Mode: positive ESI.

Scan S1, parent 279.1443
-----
103.0391:100 [C4H7O3+ (C8H16O4 lost)]
87.0443:19 [C4H7O2+ (C8H16O5 lost)]
89.0599:16 [C4H9O2+ (C8H14O5 lost)]
147.0654:11 [C6H11O4+ (C6H12O3 lost)]
247.1083:6
191.0917:5 [C8H15O5+ (C4H8O2 lost)]
133.0861:4
131.0704:3
261.1240:3
103.0753:3
-----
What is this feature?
Composition C12H23O7+; not identified further. (p = 0.91). RT = 162 s

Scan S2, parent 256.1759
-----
89.0599:100 [C4H9O2+ from *CCOCCO]
239.1495:70 [C10H23O6+ (NH3 lost)]
133.0862:67
177.1125:11
151.0968:7 [C6H15O4+ from *OCCOCCOCCO]
195.1230:5 [C8H19O5+ from *OCCOCCOCCOCCO]
107.0705:3
-----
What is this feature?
[M+NH4]+ of C10H22O6: pentaethylene glycol, OCCOCCOCCOCCOCCO. Class: Organooxygen compounds. (p = 0.91). RT = 163 s.
Possible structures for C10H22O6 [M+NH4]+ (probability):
- 91% pentaethylene glycol, OCCOCCOCCOCCOCCO
- 9% other

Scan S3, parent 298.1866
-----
87.0443:100 [C4H7O2+]
175.0969:19
89.0599:10 [C4H9O2+]
131.0705:7 [C6H11O3+ (C6H17NO4 lost)]
103.0392:6 [C4H7O3+ (C8H21NO4 lost)]
263.1495:5 [C12H23O6+ (H2O + NH3 lost)]
133.0861:3
104.0425:3
90.0632:3
157.0863:2
-----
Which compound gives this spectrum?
Ion C12H28NO7+, likely [M+NH4]+ of C12H24O7; structure open. (p = 0.99). RT = 163 s.
Possible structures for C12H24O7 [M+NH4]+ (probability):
- 19% O=CCOCCOCCOCCOCCOCCO
- 6% 1,4,7,10,13,16-hexaoxacyclooctadecan-2-ol, OC1COCCOCCOCCOCCOCCO1
- 75% other

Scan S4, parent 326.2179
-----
87.0444:100 [C4H7O2+]
175.0970:36 [C8H15O4+ (C6H17NO3 lost)]
308.1245:15
263.1563:13
89.0600:9 [C4H9O2+]
131.0706:7 [C6H11O3+ (C8H21NO4 lost)]
290.1122:7
308.0853:7
262.1157:6
280.1280:6
-----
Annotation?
Composition C14H32NO7+; not identified further. Another ion of the same compound would help confirm this. (p = 0.93). RT = 164 s

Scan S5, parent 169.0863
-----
109.0649:100 [C7H9O+ (C2H4O2 lost)]
123.0805:43 [C8H11O+ (CH2O2 lost)]
81.0701:35 [C6H9+ (C3H4O3 lost)]
111.0440:12 [C6H7O2+ (C3H6O lost)]
169.0860:7 [precursor]
79.0545:7 [C6H7+ (C3H6O3 lost)]
141.0910:4
127.0754:3
99.0805:2
-----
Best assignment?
Ion C9H13O3+, likely [M+H]+ of C9H12O3; structure open. (p = 0.83). RT = 165 s.
Possible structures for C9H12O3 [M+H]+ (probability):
- 14% 3-methyl-2-(3-oxobutyl)-2H-furan-5-one, CC(=O)CCC1OC(=O)C=C1C
- 14% 3,5-dimethyl-5-(2-oxopropyl)furan-2-one, CC(=O)CC1(C)C=C(C)C(=O)O1
- 5% CC(=O)CCC1=C(C)COC1=O (in silico)
- 67% other

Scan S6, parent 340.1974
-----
323.1707:100 [C14H27O8+ (NH3 lost)]
173.0813:76 [C8H13O4+ (C6H17NO4 lost)]
89.0599:75 [C4H9O2+]
133.0862:41
99.0443:32 [C5H7O2+]
129.0549:31 [C6H9O3+]
87.0443:21 [C4H7O2+]
111.0443:18 [C6H7O2+]
217.1074:16
155.0706:12 [C8H11O3+ (C6H19NO5 lost)]
-----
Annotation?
Ion C14H30NO8+, likely [M+NH4]+ of C14H26O8; structure open. (p = 0.98). RT = 166 s.
Possible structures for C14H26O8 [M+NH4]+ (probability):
- 44% OCCOCCOCCOCCOC1COC2C(O)COC12
- 56% other

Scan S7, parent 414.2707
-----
414.2710:100 [precursor]
114.0916:20 [C6H12NO+]
176.1285:19 [C8H18NO3+]
132.1022:18 [C6H14NO2+]
220.1550:12 [C10H22NO4+ (C8H18O5 lost)]
88.0760:10 [C4H10NO+]
264.1813:7 [C12H26NO5+ (C6H14O4 lost)]
308.2075:5 [C14H30NO6+ (C4H10O3 lost)]
89.0600:4 [C4H9O2+]
352.2338:2 [C16H34NO7+ (C2H6O2 lost)]
-----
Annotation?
Composition C18H40NO9+; not identified further. (p = 0.93). RT = 167 s

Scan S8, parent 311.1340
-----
103.0393:100 [C4H7O3+]
89.0600:34 [C4H9O2+]
161.0450:27 [C6H9O5+ (C6H14O4 lost)]
87.0444:26 [C4H7O2+]
133.0862:15
293.1143:14
205.0709:10 [C8H13O6+ (C4H10O3 lost)]
163.0970:8 [C7H15O4+ (C5H8O5 lost)]
191.0923:8 [C8H15O5+ (C4H8O4 lost)]
293.1505:7
-----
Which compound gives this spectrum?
Ion C12H23O9+, likely [M+H]+ of C12H22O9; structure open. Class: Carboxylic acids and derivatives. (p = 0.92). RT = 167 s

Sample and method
Source given for the study: environmental samples
MS platform: Q Exactive
Run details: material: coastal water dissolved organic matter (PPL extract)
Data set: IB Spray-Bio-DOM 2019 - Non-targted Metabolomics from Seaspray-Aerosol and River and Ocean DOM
